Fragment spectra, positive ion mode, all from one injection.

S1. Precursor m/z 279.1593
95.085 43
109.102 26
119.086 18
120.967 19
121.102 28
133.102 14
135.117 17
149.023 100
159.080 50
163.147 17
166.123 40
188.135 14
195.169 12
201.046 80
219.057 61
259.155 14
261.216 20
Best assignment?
C16H23O4+; most likely C16H22O4 as [M+H]+. No structure assigned. (p = 0.95). Elutes at 4.7 min.
Candidates for C16H22O4 [M+H]+, with the chance of each: 13% Dibutyl phthalate, CCCCOC(=O)c1ccccc1C(=O)OCCCC | 6% Diisobutyl phthalate, CC(C)COC(=O)c1ccccc1C(=O)OCC(C)C | 81% other
Peak assignments: 159.080 C11H11O+ loss of C5H12O3 | 149.023 C8H5O3+ loss of C8H18O | 135.117 C10H15+ loss of C6H8O4 | 133.102 C10H13+ loss of C6H10O4 | 121.102 C9H13+ loss of C7H10O4 | 119.086 C9H11+ loss of C7H12O4 | 109.102 C8H13+ loss of C8H10O4 | 95.085 C7H11+ loss of C9H12O4

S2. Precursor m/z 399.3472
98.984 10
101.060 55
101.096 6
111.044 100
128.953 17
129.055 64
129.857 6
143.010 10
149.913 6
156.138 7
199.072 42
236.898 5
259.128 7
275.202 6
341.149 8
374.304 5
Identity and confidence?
C24H47O4+; most likely C24H46O4 as [M+H]+. No structure assigned. (p = 0.94). Elutes at 5.3 min.
Candidates for C24H46O4 [M+H]+, with the chance of each: 16% bis(7-methyloctyl) hexanedioate, CC(C)CCCCCCOC(=O)CCCCC(=O)OCCCCCCC(C)C | 4% 6-octadecoxy-6-oxohexanoic acid, CCCCCCCCCCCCCCCCCCOC(=O)CCCCC(=O)O | 80% other
Peak assignments: 129.055 C6H9O3+ | 111.044 C6H7O2+ | 101.096 C6H13O+ | 101.060 C5H9O2+

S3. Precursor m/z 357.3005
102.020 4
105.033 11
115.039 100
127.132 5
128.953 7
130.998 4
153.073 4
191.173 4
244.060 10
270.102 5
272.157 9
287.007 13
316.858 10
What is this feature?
C21H41O4+; most likely C21H40O4 as [M+H]+. No structure assigned. Likely class: Fatty Acyls. (p = 0.96). Elutes at 5.8 min.
Peak assignments: 115.039 C5H7O3+ | 105.033 C7H5O+

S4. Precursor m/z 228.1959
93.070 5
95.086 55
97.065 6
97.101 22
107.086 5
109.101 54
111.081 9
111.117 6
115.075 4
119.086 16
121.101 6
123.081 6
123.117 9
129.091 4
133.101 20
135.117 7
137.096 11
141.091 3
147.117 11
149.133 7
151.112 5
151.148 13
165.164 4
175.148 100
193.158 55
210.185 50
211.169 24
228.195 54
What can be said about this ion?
Composition C13H26NO2+; not identified further. (p = 1.00). Elutes at 5.9 min.
Peak assignments: 228.195 precursor | 211.169 C13H23O2+ loss of NH3 | 210.185 C13H24NO+ loss of H2O | 193.158 C13H21O+ loss of H2O + NH3 | 175.148 C13H19+ loss of 2 H2O + NH3 | 151.148 C11H19+ loss of C2H7NO2 | 151.112 C10H15O+ loss of C3H11NO | 149.133 C11H17+ loss of C2H9NO2 | 147.117 C11H15+ loss of C2H11NO2 | 135.117 C10H15+ loss of C3H11NO2 | 133.101 C10H13+ loss of C3H13NO2 | 129.091 C7H13O2+ loss of C6H13N | 123.117 C9H15+ loss of C4H11NO2 | 123.081 C8H11O+ loss of C5H15NO | 121.101 C9H13+ loss of C4H13NO2 | 119.086 C9H11+ loss of C4H15NO2 | 111.117 C8H15+ loss of C5H11NO2 | 111.081 C7H11O+ loss of C6H15NO | 109.101 C8H13+ loss of C5H13NO2 | 107.086 C8H11+ loss of C5H15NO2 | 97.101 C7H13+ loss of C6H13NO2 | 97.065 C6H9O+ loss of C7H17NO | 95.086 C7H11+ loss of C6H15NO2 | 93.070 C7H9+ loss of C6H17NO2

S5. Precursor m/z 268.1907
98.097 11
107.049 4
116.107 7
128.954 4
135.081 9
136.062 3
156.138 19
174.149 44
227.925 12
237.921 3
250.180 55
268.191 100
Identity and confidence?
C15H26NO3+; most likely C15H25NO3 as [M+H]+. No structure assigned. (p = 0.98). Elutes at 6.0 min.
Candidates for C15H25NO3 [M+H]+, with the chance of each: 14% CC(O)CN(CC(C)O)CC(C)Oc1ccccc1 (in silico) | 5% CC(O)CN(CC(C)O)C(C)COc1ccccc1 (in silico) | 81% other
Peak assignments: 268.191 precursor | 250.180 C15H24NO2+ loss of H2O | 174.149 C9H20NO2+ loss of C6H6O | 156.138 C9H18NO+ loss of C6H8O2 | 135.081 C9H11O+ loss of C6H15NO2 | 116.107 C6H14NO+ loss of C9H12O2 | 107.049 C7H7O+ loss of C8H19NO2 | 98.097 C6H12N+ loss of C9H14O3

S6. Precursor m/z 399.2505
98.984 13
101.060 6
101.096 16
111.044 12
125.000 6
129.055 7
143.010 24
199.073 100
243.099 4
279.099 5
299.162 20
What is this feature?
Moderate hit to Tri(butoxyethyl)phosphate, CCCCOCCOP(=O)(OCCOCCCC)OCCOCCCC; C18H39O7P as [M+H]+. The formula is firmer than the structure. Elutes at 7.5 min.
Peak assignments: 299.162 C12H28O6P+ loss of C6H12O | 243.099 C8H20O6P+ loss of C10H20O | 199.073 C6H16O5P+ | 143.010 C2H8O5P+ | 125.000 C2H6O4P+ | 101.096 C6H13O+ | 98.984 H4O4P+

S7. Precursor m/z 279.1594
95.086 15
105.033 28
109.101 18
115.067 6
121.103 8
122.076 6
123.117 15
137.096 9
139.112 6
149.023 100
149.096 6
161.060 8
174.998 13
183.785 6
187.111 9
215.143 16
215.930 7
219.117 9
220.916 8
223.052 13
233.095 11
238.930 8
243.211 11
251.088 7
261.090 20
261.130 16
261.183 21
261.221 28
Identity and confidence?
Composition C16H23O4+; not identified further. Likely class: Benzene and substituted derivatives. (p = 0.99). Elutes at 8.1 min.
Peak assignments: 215.143 C15H19O+ loss of CH2O2 + H2O | 187.111 C13H15O+ loss of C3H8O3 | 161.060 C10H9O2+ loss of C6H14O2 | 149.096 C10H13O+ loss of C6H10O3 | 149.023 C8H5O3+ loss of C8H18O | 139.112 C9H15O+ loss of C7H8O3 | 137.096 C9H13O+ loss of C7H10O3 | 123.117 C9H15+ loss of C7H8O4 | 109.101 C8H13+ loss of C8H10O4 | 105.033 C7H5O+ loss of C9H18O3 | 95.086 C7H11+ loss of C9H12O4

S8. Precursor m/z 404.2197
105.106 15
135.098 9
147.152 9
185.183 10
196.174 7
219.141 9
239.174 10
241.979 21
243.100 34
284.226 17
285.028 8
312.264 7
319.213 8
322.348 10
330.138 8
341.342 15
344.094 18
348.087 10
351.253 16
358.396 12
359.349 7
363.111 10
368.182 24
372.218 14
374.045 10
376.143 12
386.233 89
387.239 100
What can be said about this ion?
No confident match or formula. Elutes at 8.2 min.

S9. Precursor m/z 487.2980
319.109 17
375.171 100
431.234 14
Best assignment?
C29H44O4P+; most likely C29H43O4P as [M+H]+. No structure assigned. (p = 0.93). Elutes at 11.1 min.
Candidates for C29H43O4P [M+H]+, with the chance of each: 48% CC(C)(C)c1cc2c(c(C(C)(C)C)c1)OP(=O)(O)Oc1c(cc(C(C)(C)C)cc1C(C)(C)C)C2 | 4% CC(C)(C)c1ccc2c(C(C)(C)C)c1Cc1c(C(C)(C)C)ccc(c1C(C)(C)C)OP(=O)(O)O2 | 4% COP1(=O)Oc2c(cc(C(C)(C)C)cc2C(C)(C)C)-c2cc(C(C)(C)C)cc(C(C)(C)C)c2O1 | 4% CC(C)(C)c1cc2c(c(C(C)(C)C)c1)Cc1c(cc(C(C)(C)C)cc1C(C)(C)C)OP(=O)(O)O2 | 40% other
Peak assignments: 431.234 C25H36O4P+ loss of C4H8 | 375.171 C21H28O4P+ loss of C8H16 | 319.109 C17H20O4P+ loss of C12H24

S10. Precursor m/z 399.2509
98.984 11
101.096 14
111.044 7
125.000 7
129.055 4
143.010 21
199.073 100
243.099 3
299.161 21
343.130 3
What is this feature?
[M+H]+ of C18H39O7P. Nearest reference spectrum Tri(butoxyethyl)phosphate, CCCCOCCOP(=O)(OCCOCCCC)OCCOCCCC; the fit is partial, so an isomer is as likely. Elutes at 11.9 min.
Peak assignments: 299.161 C12H28O6P+ loss of C6H12O | 243.099 C8H20O6P+ loss of C10H20O | 199.073 C6H16O5P+ | 143.010 C2H8O5P+ | 125.000 C2H6O4P+ | 101.096 C6H13O+ | 98.984 H4O4P+

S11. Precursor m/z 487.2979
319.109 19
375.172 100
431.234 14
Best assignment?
C29H44O4P+; most likely C29H43O4P as [M+H]+. No structure assigned. (p = 0.94). Elutes at 12.1 min.
Candidates for C29H43O4P [M+H]+, with the chance of each: 48% CC(C)(C)c1cc2c(c(C(C)(C)C)c1)OP(=O)(O)Oc1c(cc(C(C)(C)C)cc1C(C)(C)C)C2 | 4% CC(C)(C)c1ccc2c(C(C)(C)C)c1Cc1c(C(C)(C)C)ccc(c1C(C)(C)C)OP(=O)(O)O2 | 4% COP1(=O)Oc2c(cc(C(C)(C)C)cc2C(C)(C)C)-c2cc(C(C)(C)C)cc(C(C)(C)C)c2O1 | 4% CC(C)(C)c1cc2c(c(C(C)(C)C)c1)Cc1c(cc(C(C)(C)C)cc1C(C)(C)C)OP(=O)(O)O2 | 40% other
Peak assignments: 431.234 C25H36O4P+ loss of C4H8 | 375.172 C21H28O4P+ loss of C8H16 | 319.109 C17H20O4P+ loss of C12H24

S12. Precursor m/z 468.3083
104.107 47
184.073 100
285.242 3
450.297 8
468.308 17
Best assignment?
lysophosphatidylcholine; LPC 14:0; C22H46NO7P; [M+H]+. Elutes at 12.4 min.
Peak assignments: 468.308 precursor | 450.297 C22H45NO6P+ loss of H2O | 184.073 C5H15NO4P+ | 104.107 C5H14NO+

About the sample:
Organism or sample type: Homo sapiens
MS platform: LTQ Orbitrap Velos
Study design: Human Calu-3 lung cells were infected with pandemic H1N1 influenza virus (Cal04) or mock-infected, and lipids were profiled over a time course. Five biological replicates per condition and time point were collected.
Strain: Calu-3
Method: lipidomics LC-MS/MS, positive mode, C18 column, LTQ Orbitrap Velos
Treatment: mock infection
Extract: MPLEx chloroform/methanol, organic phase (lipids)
Material: cultured lung cells, lipid extract
Time: 12 h
Project: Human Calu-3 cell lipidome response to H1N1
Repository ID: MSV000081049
